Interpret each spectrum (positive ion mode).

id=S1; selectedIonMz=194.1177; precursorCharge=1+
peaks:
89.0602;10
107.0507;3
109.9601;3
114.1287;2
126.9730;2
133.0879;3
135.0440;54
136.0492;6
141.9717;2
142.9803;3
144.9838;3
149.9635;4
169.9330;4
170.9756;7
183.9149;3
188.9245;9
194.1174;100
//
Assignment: The ion is C11H16NO2+. Elutes at 10 s.
Fragment ions: 107.0507: C7H7O+ (loss of C4H9NO) | 135.0440: C8H7O2+ (loss of C3H9N) | 194.1174: C11H16NO2+ precursor

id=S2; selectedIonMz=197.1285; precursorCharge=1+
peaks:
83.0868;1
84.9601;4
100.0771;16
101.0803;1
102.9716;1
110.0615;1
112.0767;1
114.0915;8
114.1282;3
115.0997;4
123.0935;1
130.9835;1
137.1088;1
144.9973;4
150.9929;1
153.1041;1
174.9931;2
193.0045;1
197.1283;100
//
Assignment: The ion is C10H17N2O2+. Elutes at 22 s.
Fragment ions: 83.0868: C6H11+ | 100.0771: C5H10NO+ (loss of C5H7NO) | 110.0615: C6H8NO+ (loss of C4H9NO) | 114.0915: C6H12NO+ (loss of C4H5NO) | 114.1282: C7H16N+ (loss of C3HNO2) | 123.0935: C7H11N2+ (loss of C3H6O2) | 137.1088: C8H13N2+ (loss of C2H4O2) | 197.1283: C10H17N2O2+ precursor

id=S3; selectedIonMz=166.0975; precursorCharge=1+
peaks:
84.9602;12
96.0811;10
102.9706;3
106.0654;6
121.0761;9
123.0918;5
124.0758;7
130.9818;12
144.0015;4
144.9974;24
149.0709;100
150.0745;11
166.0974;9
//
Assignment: Likely formula C8H11N3O ([M+H]+, ion C8H12N3O+). Elutes at 24 s.
Structure candidates for C8H11N3O [M+H]+, most likely first: (3-amino-4-methylphenyl)urea, Cc1ccc(NC(N)=O)cc1N 0.17 | (5-amino-2-methylphenyl)urea, Cc1ccc(N)cc1NC(N)=O 0.03 | not listed 0.80
Fragment ions: 96.0811: C6H10N+ (loss of C2H2N2O) | 106.0654: C7H8N+ (loss of CH4N2O) | 121.0761: C7H9N2+ (loss of CH3NO) | 123.0918: C7H11N2+ (loss of HNCO) | 124.0758: C7H10NO+ (loss of CH2N2) | 149.0709: C8H9N2O+ (loss of NH3) | 166.0974: C8H12N3O+ precursor

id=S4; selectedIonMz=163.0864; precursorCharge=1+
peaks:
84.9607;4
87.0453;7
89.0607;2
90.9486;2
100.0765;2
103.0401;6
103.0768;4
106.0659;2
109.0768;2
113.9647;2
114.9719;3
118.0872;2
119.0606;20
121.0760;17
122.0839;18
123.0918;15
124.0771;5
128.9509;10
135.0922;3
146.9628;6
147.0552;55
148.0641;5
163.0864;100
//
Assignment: The ion is C9H11N2O+. Elutes at 27 s.
Fragment ions: 109.0768: C6H9N2+ (loss of C3H2O) | 119.0606: C7H7N2+ (loss of C2H4O) | 121.0760: C7H9N2+ (loss of C2H2O) | 124.0771: C7H10NO+ (loss of C2HN) | 135.0922: C8H11N2+ (loss of CO) | 147.0552: C8H7N2O+ (loss of CH4) | 163.0864: C9H11N2O+ precursor

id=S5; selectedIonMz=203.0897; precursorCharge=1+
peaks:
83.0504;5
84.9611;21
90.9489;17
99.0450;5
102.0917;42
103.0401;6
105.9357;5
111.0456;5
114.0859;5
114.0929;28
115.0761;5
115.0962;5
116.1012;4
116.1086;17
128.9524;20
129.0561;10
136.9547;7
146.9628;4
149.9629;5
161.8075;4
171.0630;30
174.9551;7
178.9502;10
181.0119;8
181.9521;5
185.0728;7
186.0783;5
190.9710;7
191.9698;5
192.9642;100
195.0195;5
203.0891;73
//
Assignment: Unknown. Elutes at 28 s.

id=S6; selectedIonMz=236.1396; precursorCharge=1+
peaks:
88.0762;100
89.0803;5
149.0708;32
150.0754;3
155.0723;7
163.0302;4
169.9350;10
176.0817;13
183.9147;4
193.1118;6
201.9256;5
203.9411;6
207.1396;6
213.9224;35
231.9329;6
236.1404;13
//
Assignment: Likely formula C12H17N3O2 ([M+H]+, ion C12H18N3O2+). Elutes at 30 s.
Structure candidates for C12H17N3O2 [M+H]+, most likely first: N-(3-amino-4-methylphenyl)morpholine-4-carboxamide, Cc1ccc(NC(=O)N2CCOCC2)cc1N 0.23 | N-(5-amino-2-methylphenyl)morpholine-4-carboxamide, Cc1ccc(N)cc1NC(=O)N1CCOCC1 0.05 | not listed 0.72
Fragment ions: 88.0762: C4H10NO+ | 149.0708: C8H9N2O+ (loss of C4H9NO) | 176.0817: C9H10N3O+ (loss of C3H8O) | 236.1404: C12H18N3O2+ precursor

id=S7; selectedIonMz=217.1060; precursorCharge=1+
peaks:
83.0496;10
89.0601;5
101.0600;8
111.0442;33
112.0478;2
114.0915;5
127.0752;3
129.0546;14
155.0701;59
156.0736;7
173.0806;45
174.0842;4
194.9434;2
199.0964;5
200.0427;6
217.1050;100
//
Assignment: Unknown. Elutes at 31 s.

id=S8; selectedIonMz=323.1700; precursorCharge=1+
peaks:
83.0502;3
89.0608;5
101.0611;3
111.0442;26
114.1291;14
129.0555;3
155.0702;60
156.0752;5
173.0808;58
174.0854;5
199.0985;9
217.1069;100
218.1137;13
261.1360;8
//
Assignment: The ion is C14H27O8+. Elutes at 32 s.
Fragment ions: 89.0608: C4H9O2+ | 111.0442: C6H7O2+ | 173.0808: C8H13O4+ | 217.1069: C10H17O5+ | 261.1360: C12H21O6+ (loss of C2H6O2)

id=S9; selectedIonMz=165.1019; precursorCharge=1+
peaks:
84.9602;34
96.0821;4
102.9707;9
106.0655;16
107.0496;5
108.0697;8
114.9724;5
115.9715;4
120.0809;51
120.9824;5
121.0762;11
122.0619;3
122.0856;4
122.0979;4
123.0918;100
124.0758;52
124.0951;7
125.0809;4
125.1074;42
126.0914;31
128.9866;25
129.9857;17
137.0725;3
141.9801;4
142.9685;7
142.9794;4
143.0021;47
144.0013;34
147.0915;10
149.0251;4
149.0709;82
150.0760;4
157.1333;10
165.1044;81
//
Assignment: The ion is C9H13N2O+. Elutes at 33 s.
Fragment ions: 96.0821: C6H10N+ (loss of C3H3NO) | 106.0655: C7H8N+ (loss of C2H5NO) | 107.0496: C7H7O+ (loss of C2H6N2) | 120.0809: C8H10N+ (loss of CH3NO) | 121.0762: C7H9N2+ (loss of C2H4O) | 123.0918: C7H11N2+ (loss of C2H2O) | 124.0758: C7H10NO+ (loss of C2H3N) | 126.0914: C7H12NO+ (loss of C2HN) | 147.0915: C9H11N2+ (loss of H2O) | 149.0709: C8H9N2O+ (loss of CH4) | 165.1044: C9H13N2O+ precursor

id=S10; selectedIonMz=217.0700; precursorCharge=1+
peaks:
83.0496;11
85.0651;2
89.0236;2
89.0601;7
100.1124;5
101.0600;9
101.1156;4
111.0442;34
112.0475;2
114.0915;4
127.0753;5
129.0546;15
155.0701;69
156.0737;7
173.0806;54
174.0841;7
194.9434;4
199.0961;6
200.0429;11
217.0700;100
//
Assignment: The ion is C8H10N4NaO2+. Another ion of the same compound would help confirm this. Elutes at 34 s.
Fragment ions: 83.0496: C5H7O+ | 101.0600: C5H9O2+ | 111.0442: C6H7O2+ | 173.0806: C7H10N4Na+ (loss of CO2) | 200.0429: C8H7N3NaO2+ (loss of NH3) | 217.0700: C8H10N4NaO2+ precursor

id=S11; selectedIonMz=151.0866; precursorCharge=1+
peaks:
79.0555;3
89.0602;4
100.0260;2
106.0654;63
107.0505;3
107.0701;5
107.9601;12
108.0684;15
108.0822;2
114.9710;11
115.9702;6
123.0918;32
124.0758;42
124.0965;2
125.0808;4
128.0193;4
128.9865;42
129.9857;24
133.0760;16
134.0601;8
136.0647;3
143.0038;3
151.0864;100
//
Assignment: Likely formula C8H10N2O ([M+H]+, ion C8H11N2O+). Elutes at 34 s.
Fragment ions: 79.0555: C6H7+ (loss of C2H4N2O) | 106.0654: C7H8N+ (loss of CH3NO) | 107.0505: C7H7O+ (loss of CH4N2) | 123.0918: C7H11N2+ (loss of CO) | 124.0758: C7H10NO+ (loss of HCN) | 134.0601: C8H8NO+ (loss of NH3) | 151.0864: C8H11N2O+ precursor

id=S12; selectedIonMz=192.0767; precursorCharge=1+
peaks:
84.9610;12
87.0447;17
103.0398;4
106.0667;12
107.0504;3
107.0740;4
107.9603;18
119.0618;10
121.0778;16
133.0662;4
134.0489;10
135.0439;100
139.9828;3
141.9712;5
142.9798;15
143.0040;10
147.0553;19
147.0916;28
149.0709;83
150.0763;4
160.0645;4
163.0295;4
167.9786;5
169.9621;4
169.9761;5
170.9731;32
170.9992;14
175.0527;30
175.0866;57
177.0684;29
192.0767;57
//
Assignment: The ion is C9H10N3O2+. Possibly formed in the source. Elutes at 36 s.
Fragment ions: 87.0447: C4H7O2+ | 106.0667: C7H8N+ (loss of C2H2N2O2) | 119.0618: C7H7N2+ (loss of C2H3NO2) | 121.0778: C7H9N2+ (loss of C2HNO2) | 135.0439: C8H7O2+ (loss of CH3N3) | 147.0553: C8H7N2O+ (loss of CH3NO) | 149.0709: C8H9N2O+ (loss of HNCO) | 175.0527: C9H7N2O2+ (loss of NH3) | 192.0767: C9H10N3O2+ precursor

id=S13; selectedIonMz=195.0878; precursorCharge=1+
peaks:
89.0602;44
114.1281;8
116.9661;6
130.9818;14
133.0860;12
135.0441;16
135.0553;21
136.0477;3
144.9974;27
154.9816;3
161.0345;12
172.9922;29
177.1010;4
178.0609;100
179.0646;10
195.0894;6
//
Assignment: The ion is C8H11N4O2+. Elutes at 37 s.
Structure candidates for C8H10N4O2 [M+H]+, most likely first: [3-(carbamoylamino)phenyl]urea, NC(=O)Nc1cccc(NC(N)=O)c1 0.38 | 3-(2-carbamoylhydrazinyl)benzamide, NC(=O)NNc1cccc(C(N)=O)c1 0.04 | not listed 0.58
Fragment ions: 135.0553: C7H7N2O+ (loss of CH4N2O) | 178.0609: C8H8N3O2+ (loss of NH3) | 195.0894: C8H11N4O2+ precursor

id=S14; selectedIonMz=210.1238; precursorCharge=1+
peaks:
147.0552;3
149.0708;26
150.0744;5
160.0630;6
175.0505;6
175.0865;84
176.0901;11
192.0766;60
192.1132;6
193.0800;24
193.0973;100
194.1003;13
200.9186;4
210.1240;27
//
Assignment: Likely formula C10H15N3O2 ([M+H]+, ion C10H16N3O2+). Class: Benzene and substituted derivatives. Elutes at 38 s.
Fragment ions: 149.0708: C8H9N2O+ (loss of C2H7NO) | 175.0865: C10H11N2O+ (loss of H2O + NH3) | 192.1132: C10H14N3O+ (loss of H2O) | 193.0973: C10H13N2O2+ (loss of NH3) | 210.1240: C10H16N3O2+ precursor

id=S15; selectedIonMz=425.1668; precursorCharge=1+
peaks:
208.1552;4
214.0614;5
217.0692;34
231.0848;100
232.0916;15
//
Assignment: Unassigned. Elutes at 40 s.

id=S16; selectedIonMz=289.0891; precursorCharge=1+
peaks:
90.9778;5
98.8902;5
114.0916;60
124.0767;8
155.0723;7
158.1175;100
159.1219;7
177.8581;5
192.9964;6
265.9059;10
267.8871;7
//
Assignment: Unassigned. Elutes at 45 s.

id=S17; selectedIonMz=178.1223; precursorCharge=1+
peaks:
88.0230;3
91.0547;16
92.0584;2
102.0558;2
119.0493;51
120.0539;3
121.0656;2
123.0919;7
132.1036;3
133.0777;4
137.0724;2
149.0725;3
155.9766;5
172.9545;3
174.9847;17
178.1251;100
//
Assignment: The ion is C11H16NO+. Elutes at 55 s.
Fragment ions: 91.0547: C7H7+ (loss of C4H9NO) | 119.0493: C8H7O+ (loss of C3H9N) | 178.1251: C11H16NO+ precursor

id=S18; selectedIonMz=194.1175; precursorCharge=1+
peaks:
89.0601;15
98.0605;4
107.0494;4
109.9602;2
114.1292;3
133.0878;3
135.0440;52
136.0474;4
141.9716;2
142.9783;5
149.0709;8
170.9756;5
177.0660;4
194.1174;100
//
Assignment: The ion is C11H16NO2+. Elutes at 57 s.
Fragment ions: 98.0605: C5H8NO+ (loss of C6H8O) | 107.0494: C7H7O+ (loss of C4H9NO) | 135.0440: C8H7O2+ (loss of C3H9N) | 194.1174: C11H16NO2+ precursor

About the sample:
Source: Homo sapiens
Instrument: Q Exactive
Preparation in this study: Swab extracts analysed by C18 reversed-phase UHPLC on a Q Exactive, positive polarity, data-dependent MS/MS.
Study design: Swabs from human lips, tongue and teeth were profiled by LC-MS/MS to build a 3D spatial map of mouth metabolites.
Material: mouth swab
Method: C18 RP-UHPLC, Q Exactive, positive mode
Project: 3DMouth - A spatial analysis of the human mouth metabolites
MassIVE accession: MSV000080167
